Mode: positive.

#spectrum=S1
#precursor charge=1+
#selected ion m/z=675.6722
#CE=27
(83.0851, 61) (C6H11+)
(95.0851, 68) (C7H11+)
(97.1007, 97) (C7H13+)
(109.1006, 61) (C8H13+)
(111.1162, 73) (C8H15+)
(135.1160, 68) (C10H15+)
(149.1315, 64) (C11H17+)
(303.3025, 265)
(321.3129, 379) (C22H41O+)
(338.3393, 1000) (C22H44NO+)
Annotation: The ion is C44H87N2O2+. Estimated probability 0.90. tR 522 s.

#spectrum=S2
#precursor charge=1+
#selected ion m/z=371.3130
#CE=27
(83.0487, 55) (C5H7O+)
(91.0565, 50)
(101.0591, 525) (C5H9O2+)
(111.0435, 906) (C6H7O2+)
(129.0539, 1000) (C6H9O3+)
(147.0643, 537) (C6H11O4+)
(285.0070, 46)
Annotation: C22H42O4, seen as [M+H]+. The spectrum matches Di(2-ethylhexyl) adipate, CCCCC(CC)COC(=O)CCCCC(=O)OCC(CC)CCCC (MSI level 2). Belongs to Fatty Acyls. tR 502 s.

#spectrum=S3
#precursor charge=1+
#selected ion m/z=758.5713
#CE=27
(81.0695, 44) (C6H9+)
(95.0850, 64) (C7H11+)
(109.1005, 43) (C8H13+)
(123.1162, 52) (C9H15+)
(184.0721, 1000) (C5H15NO4P+)
(189.1108, 42) (C9H17O4+)
(261.2194, 78) (C18H29O+)
(279.2298, 592) (C18H31O2+)
(297.2406, 82) (C18H33O3+)
(599.4988, 96)
Annotation: Lipid: PC 34:2 (C42H80NO8P, [M+H]+). tR 514 s.

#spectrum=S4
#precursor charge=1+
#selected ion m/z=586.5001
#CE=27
(151.1107, 122) (C10H15O+)
(161.1313, 117) (C12H17+)
(171.1005, 129) (C9H15O3+)
(189.1109, 229) (C9H17O4+)
(195.1366, 348) (C12H19O2+)
(256.2617, 318) (C16H34NO+)
(277.2142, 1000) (C18H29O2+)
(284.2927, 242) (C18H38NO+)
(285.2958, 193)
(295.2247, 332) (C18H31O3+)
Annotation: The ion is C34H68NO6+. Class: Fatty Acyls. Estimated probability 0.92. tR 522 s.

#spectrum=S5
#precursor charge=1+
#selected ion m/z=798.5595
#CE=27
(184.0721, 1000) (C5H15NO4P+)
Annotation: [M+H]+ of PC 36:4;O, C44H80NO9P. Estimated probability 0.98. tR 525 s.

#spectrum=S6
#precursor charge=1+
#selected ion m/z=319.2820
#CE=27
(83.0852, 265) (C6H11+)
(85.1007, 704) (C6H13+)
(89.0593, 84)
(97.1009, 172) (C7H13+)
(103.0748, 1000) (C5H11O2+)
(153.0132, 73)
(236.0805, 73)
(294.8011, 70)
Annotation: C18H39O4+; most likely C18H38O4 as [M+H]+. No structure assigned. Class: Organooxygen compounds. Estimated probability 0.95. tR 503 s.
Chance of each structure for C18H38O4 [M+H]+: 1-[2-[2-(2-methoxyethoxy)ethoxy]ethoxy]undecane, CCCCCCCCCCCOCCOCCOCCOC (11%); other (89%)

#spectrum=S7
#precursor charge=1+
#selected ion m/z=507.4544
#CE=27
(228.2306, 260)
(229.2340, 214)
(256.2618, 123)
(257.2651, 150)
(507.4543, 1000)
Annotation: Unassigned. tR 513 s.

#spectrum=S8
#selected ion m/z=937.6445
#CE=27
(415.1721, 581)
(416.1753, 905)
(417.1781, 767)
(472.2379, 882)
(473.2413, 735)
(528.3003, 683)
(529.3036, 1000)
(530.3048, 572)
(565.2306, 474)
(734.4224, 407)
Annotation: No confident match or formula. tR 525 s.

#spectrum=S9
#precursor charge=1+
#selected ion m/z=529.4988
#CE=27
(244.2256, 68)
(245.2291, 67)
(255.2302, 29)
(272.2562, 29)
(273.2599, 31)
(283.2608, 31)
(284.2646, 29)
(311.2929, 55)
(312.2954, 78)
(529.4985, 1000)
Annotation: Not annotated. tR 509 s.

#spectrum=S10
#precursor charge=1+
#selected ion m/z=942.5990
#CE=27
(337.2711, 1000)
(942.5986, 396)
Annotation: Unknown. tR 522 s.

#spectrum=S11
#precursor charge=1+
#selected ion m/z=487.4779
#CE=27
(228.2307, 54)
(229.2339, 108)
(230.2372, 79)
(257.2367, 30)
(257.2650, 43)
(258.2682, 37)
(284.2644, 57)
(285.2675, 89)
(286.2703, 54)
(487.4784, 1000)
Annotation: Unknown. tR 518 s.

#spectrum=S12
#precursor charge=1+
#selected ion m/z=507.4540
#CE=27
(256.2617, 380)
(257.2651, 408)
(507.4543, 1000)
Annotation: No annotation. tR 503 s.

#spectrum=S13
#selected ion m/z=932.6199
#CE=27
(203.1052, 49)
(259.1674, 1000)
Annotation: Not annotated. tR 520 s.

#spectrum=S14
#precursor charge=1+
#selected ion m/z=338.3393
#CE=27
(83.0851, 683) (C6H11+)
(95.0851, 608) (C7H11+)
(97.1007, 1000) (C7H13+)
(109.1006, 492) (C8H13+)
(111.1162, 604) (C8H15+)
(114.0907, 439) (C6H12NO+)
(121.1004, 455) (C9H13+)
(135.1160, 622) (C10H15+)
(303.3026, 494) (C22H39+)
(338.3394, 899) (precursor)
Annotation: The ion is C22H44NO+. Class: Fatty Acyls. Estimated probability 1.00. tR 506 s.

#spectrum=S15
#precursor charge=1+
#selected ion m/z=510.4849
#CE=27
(88.0749, 11) (C4H10NO+)
(199.1678, 12) (C12H23O2+)
(228.2306, 239) (C14H30NO+)
(254.2461, 13) (C16H32NO+)
(256.2618, 63) (C16H34NO+)
(281.2451, 33) (C18H33O2+)
(284.2921, 13) (C18H38NO+)
(309.2765, 175) (C20H37O2+)
(338.3397, 23) (C22H44NO+)
(510.4846, 1000) (precursor)
Annotation: The ion is C32H64NO3+. Estimated probability 0.97. tR 527 s.

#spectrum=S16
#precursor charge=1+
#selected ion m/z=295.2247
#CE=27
(81.0693, 557) (C6H9+)
(90.9761, 939)
(93.0694, 734) (C7H9+)
(95.0850, 653) (C7H11+)
(97.1006, 715) (C7H13+)
(99.0798, 578) (C6H11O+)
(107.0849, 613) (C8H11+)
(125.0953, 715) (C8H13O+)
(151.1107, 939) (C10H15O+)
(277.2145, 1000) (C18H29O2+)
Annotation: The ion is C18H31O3+. Estimated probability 1.00. tR 529 s.

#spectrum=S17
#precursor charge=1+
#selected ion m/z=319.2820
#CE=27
(83.0850, 124) (C6H11+)
(85.1007, 698) (C6H13+)
(97.1005, 172) (C7H13+)
(100.9162, 74)
(101.0590, 68) (C5H9O2+)
(103.0748, 1000) (C5H11O2+)
(237.8645, 65)
(247.0478, 71)
Annotation: C18H39O4+; most likely C18H38O4 as [M+H]+. No structure assigned. Class: Organooxygen compounds. Estimated probability 0.95. tR 527 s.
Chance of each structure for C18H38O4 [M+H]+: 1-[2-[2-(2-methoxyethoxy)ethoxy]ethoxy]undecane, CCCCCCCCCCCOCCOCCOCCOC (11%); other (89%)

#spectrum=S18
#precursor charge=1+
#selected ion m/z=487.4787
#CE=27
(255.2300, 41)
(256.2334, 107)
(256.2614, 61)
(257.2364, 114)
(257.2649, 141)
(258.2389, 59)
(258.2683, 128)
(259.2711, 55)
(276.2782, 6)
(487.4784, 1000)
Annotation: Unassigned. tR 503 s.

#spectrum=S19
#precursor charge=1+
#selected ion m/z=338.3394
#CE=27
(81.0695, 487) (C6H9+)
(83.0851, 738) (C6H11+)
(95.0850, 670) (C7H11+)
(97.1007, 1000) (C7H13+)
(109.1006, 492) (C8H13+)
(111.1162, 501) (C8H15+)
(121.1005, 515) (C9H13+)
(135.1160, 631) (C10H15+)
(303.3025, 529) (C22H39+)
(338.3394, 798) (precursor)
Annotation: The ion is C22H44NO+. Class: Fatty Acyls. May be an in-source fragment. Estimated probability 1.00. tR 529 s.

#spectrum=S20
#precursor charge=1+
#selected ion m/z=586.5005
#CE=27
(149.1317, 251) (C11H17+)
(151.1107, 111) (C10H15O+)
(177.1262, 136) (C12H17O+)
(189.1110, 244) (C9H17O4+)
(195.1367, 580) (C12H19O2+)
(256.2619, 202) (C16H34NO+)
(277.2144, 1000) (C18H29O2+)
(284.2932, 193) (C18H38NO+)
(285.2969, 113)
(295.2248, 438) (C18H31O3+)
Annotation: The ion is C34H68NO6+. Class: Fatty Acyls. Estimated probability 0.92. tR 529 s.

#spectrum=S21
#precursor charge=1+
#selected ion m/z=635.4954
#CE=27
(83.0599, 93) (C4H7N2+)
(84.0440, 154) (C4H6NO+)
(101.0704, 103) (C4H9N2O+)
(129.0651, 737) (C5H9N2O2+)
(130.0491, 1000) (C5H8NO3+)
(147.0755, 694) (C5H11N2O3+)
(226.9500, 91)
(243.2092, 74) (C18H27+)
(261.2195, 309) (C18H29O+)
(407.2883, 88) (C23H39N2O4+)
Annotation: C37H67N2O6+; most likely C37H66N2O6 as [M+H]+. No structure assigned. Class: Carboxylic acids and derivatives. Estimated probability 0.92. tR 528 s.
Chance of each structure for C37H66N2O6 [M+H]+: CCCCCC=CCC=CC(CCCCCCC(=O)NC(CCC(N)=O)C(=O)O)OC(=O)CCCCCCCCCCCCC (in silico) (17%); CCC=CCC=CC(CCCCCCCCCC(=O)NC(CCC(N)=O)C(=O)O)OC(=O)CCCCCCCCCCCCC (in silico) (5%); other (78%)

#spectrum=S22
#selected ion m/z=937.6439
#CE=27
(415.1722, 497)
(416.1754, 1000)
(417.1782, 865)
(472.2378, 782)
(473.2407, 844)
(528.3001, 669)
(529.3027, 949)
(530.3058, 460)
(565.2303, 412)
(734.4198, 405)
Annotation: Not annotated. tR 517 s.

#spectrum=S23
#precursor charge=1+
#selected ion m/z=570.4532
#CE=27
(89.0593, 807) (C4H9O2+)
(133.0851, 1000) (C6H13O3+)
(177.1109, 328) (C8H17O4+)
(215.1671, 53)
(221.1369, 52) (C10H21O5+)
(260.9047, 56)
(283.1733, 77) (C12H27O7+)
(327.1977, 57) (C14H31O8+)
(371.2251, 298) (C16H35O9+)
Annotation: C29H64NO9+; most likely C29H60O9 as [M+NH4]+. No structure assigned. Class: Organooxygen compounds. Estimated probability 0.95. tR 507 s.
Chance of each structure for C29H60O9 [M+NH4]+: CCCCCCCCCCCC(C)OCCOCCOCCOCCOCCOCCOCCOCCO (26%); CCCCCCCCCCCCCOCCOCCOCCOCCOCCOCCOCCOCCO (14%); CCCCCCCCCCC(CC)OCCOCCOCCOCCOCCOCCOCCOCCO (in silico) (4%); CCCCCCC(CCCCCC)OCCOCCOCCOCCOCCOCCOCCOCCO (in silico) (3%); other (53%)

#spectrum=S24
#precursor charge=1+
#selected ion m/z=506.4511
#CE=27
(256.2617, 787) (C16H34NO+)
(506.4509, 1000) (precursor)
Annotation: The ion is C30H61NNaO3+. This ion alone may not settle the call. Estimated probability 0.90. tR 502 s.

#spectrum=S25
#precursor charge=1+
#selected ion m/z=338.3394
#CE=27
(83.0851, 792) (C6H11+)
(95.0851, 678) (C7H11+)
(97.1007, 1000) (C7H13+)
(109.1006, 483) (C8H13+)
(111.1162, 527) (C8H15+)
(121.1005, 475) (C9H13+)
(135.1160, 579) (C10H15+)
(303.3026, 555) (C22H39+)
(321.3130, 486) (C22H41O+)
(338.3394, 749) (precursor)
Annotation: The ion is C22H44NO+. Class: Fatty Acyls. Estimated probability 1.00. tR 522 s.

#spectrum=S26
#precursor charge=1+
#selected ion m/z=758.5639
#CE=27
(184.0721, 1000) (C5H15NO4P+)
(261.2198, 40) (C18H29O+)
(279.2299, 285) (C18H31O2+)
Annotation: C42H81NO8P+; most likely C42H80NO8P as [M+H]+. No structure assigned. Class: Glycerophospholipids. Estimated probability 0.98. tR 507 s.

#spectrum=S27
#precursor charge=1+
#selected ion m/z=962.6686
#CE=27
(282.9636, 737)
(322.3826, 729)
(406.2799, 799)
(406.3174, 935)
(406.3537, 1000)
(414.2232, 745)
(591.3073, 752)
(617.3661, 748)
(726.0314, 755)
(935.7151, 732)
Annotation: Not annotated. tR 519 s.

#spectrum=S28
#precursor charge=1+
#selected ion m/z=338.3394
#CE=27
(83.0851, 743) (C6H11+)
(95.0851, 650) (C7H11+)
(97.1007, 1000) (C7H13+)
(109.1006, 482) (C8H13+)
(111.1163, 505) (C8H15+)
(121.1005, 476) (C9H13+)
(135.1161, 634) (C10H15+)
(149.1316, 477) (C11H17+)
(303.3026, 561) (C22H39+)
(338.3395, 719) (precursor)
Annotation: The ion is C22H44NO+. Class: Fatty Acyls. Estimated probability 1.00. tR 513 s.

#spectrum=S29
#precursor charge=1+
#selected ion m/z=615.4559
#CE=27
(89.0592, 65)
(133.0851, 62)
(195.0978, 80) (C9H16NaO3+)
(235.1288, 80) (C12H20NaO3+)
(317.2063, 45)
(321.2380, 47)
(333.2004, 82)
(335.2169, 444)
(597.4442, 29) (C36H62NaO5+)
(615.4551, 1000) (precursor)
Annotation: C36H64NaO6+; most likely C36H64O6 as [M+Na]+. No structure assigned. Class: Fatty Acyls. Estimated probability 0.93. tR 523 s.

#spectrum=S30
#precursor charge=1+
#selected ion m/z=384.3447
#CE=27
(83.0851, 235) (C6H11+)
(95.0851, 243) (C7H11+)
(97.1007, 319) (C7H13+)
(109.1006, 187) (C8H13+)
(135.1161, 212) (C10H15+)
(149.1318, 195) (C11H17+)
(303.3026, 461) (C22H39+)
(321.3130, 534) (C22H41O+)
(338.3394, 1000) (C22H44NO+)
(367.3545, 209)
Annotation: C23H46NO3+; most likely C23H45NO3 as [M+H]+. No structure assigned. Estimated probability 0.97. tR 505 s.
Chance of each structure for C23H45NO3 [M+H]+: 23-amino-23-oxotricosanoic acid, NC(=O)CCCCCCCCCCCCCCCCCCCCCC(=O)O (14%); other (86%)

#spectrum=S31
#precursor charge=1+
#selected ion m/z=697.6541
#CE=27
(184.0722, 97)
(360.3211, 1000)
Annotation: The ion is C44H86N2NaO2+. This ion alone may not settle the call. Estimated probability 0.97. tR 529 s.

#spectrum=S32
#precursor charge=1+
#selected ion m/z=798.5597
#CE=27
(184.0720, 1000) (C5H15NO4P+)
Annotation: [M+H]+ of PC 36:4;O, C44H80NO9P. Estimated probability 0.98. tR 516 s.

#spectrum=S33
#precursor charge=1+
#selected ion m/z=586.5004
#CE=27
(109.1003, 89) (C8H13+)
(125.0951, 87) (C8H13O+)
(189.1111, 137) (C9H17O4+)
(239.2352, 115) (C16H31O+)
(256.2620, 249) (C16H34NO+)
(259.2037, 118) (C18H27O+)
(277.2143, 1000) (C18H29O2+)
(284.2930, 378) (C18H38NO+)
(285.2961, 141)
(295.2249, 407) (C18H31O3+)
Annotation: The ion is C34H68NO6+. Class: Fatty Acyls. Estimated probability 0.98. tR 512 s.

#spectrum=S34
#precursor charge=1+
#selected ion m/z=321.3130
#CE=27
(81.0693, 681) (C6H9+)
(83.0850, 1000) (C6H11+)
(95.0851, 818) (C7H11+)
(97.1005, 958) (C7H13+)
(109.1003, 734) (C8H13+)
(111.1160, 449) (C8H15+)
(123.1159, 361) (C9H15+)
(135.1159, 348) (C10H15+)
(303.3030, 464) (C22H39+)
(321.3123, 862) (precursor)
Annotation: The ion is C22H41O+. Class: Fatty Acyls. Estimated probability 1.00. tR 524 s.

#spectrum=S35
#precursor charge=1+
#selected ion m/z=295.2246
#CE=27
(81.0695, 954) (C6H9+)
(90.9762, 656)
(93.0693, 929) (C7H9+)
(95.0852, 722) (C7H11+)
(97.1007, 680) (C7H13+)
(99.0797, 662) (C6H11O+)
(125.0953, 919) (C8H13O+)
(151.1107, 1000) (C10H15O+)
(161.1314, 674) (C12H17+)
(277.2143, 739) (C18H29O2+)
Annotation: The ion is C18H31O3+. Estimated probability 1.00. tR 521 s.

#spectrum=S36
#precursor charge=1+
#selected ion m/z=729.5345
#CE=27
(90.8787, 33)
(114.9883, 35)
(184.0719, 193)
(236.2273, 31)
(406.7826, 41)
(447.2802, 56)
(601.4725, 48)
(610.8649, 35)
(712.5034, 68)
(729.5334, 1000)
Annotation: No annotation. tR 504 s.

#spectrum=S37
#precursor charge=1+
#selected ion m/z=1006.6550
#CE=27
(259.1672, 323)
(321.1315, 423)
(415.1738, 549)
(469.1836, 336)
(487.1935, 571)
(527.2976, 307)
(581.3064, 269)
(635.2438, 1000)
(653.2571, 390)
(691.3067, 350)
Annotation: Not annotated. tR 506 s.

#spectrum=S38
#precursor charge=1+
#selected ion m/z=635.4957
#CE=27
(84.0441, 108) (C4H6NO+)
(101.0705, 96) (C4H9N2O+)
(129.0651, 619) (C5H9N2O2+)
(130.0492, 1000) (C5H8NO3+)
(147.0755, 412) (C5H11N2O3+)
(158.9630, 102)
(209.1894, 121) (C14H25O+)
(226.9498, 295)
(338.2316, 123) (C19H32NO4+)
(355.2561, 352) (C19H35N2O4+)
Annotation: C37H67N2O6+; most likely C37H66N2O6 as [M+H]+. No structure assigned. Class: Carboxylic acids and derivatives. Estimated probability 0.97. tR 503 s.
Chance of each structure for C37H66N2O6 [M+H]+: CCCCCC=CCC=CCCCCCCCC(=O)OC(CCCCCC)CCCCCCC(=O)NC(CCC(N)=O)C(=O)O (in silico) (20%); CCCCCC=CCC=CCCCCCCCC(=O)OC(CCCCCCCCCCC)CC(=O)NC(CCC(N)=O)C(=O)O (in silico) (3%); other (77%)

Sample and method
Organism or sample type: Helicoverpa armigera
MS platform: Thermo Fusion Tribrid Orbitrap
Material: whole larvae
Method: positive mode
Medium: artificial diet
Time: mid response (12-24 h)
Treatment: artificial diet (control)
This injection: sample source: Mid
Project: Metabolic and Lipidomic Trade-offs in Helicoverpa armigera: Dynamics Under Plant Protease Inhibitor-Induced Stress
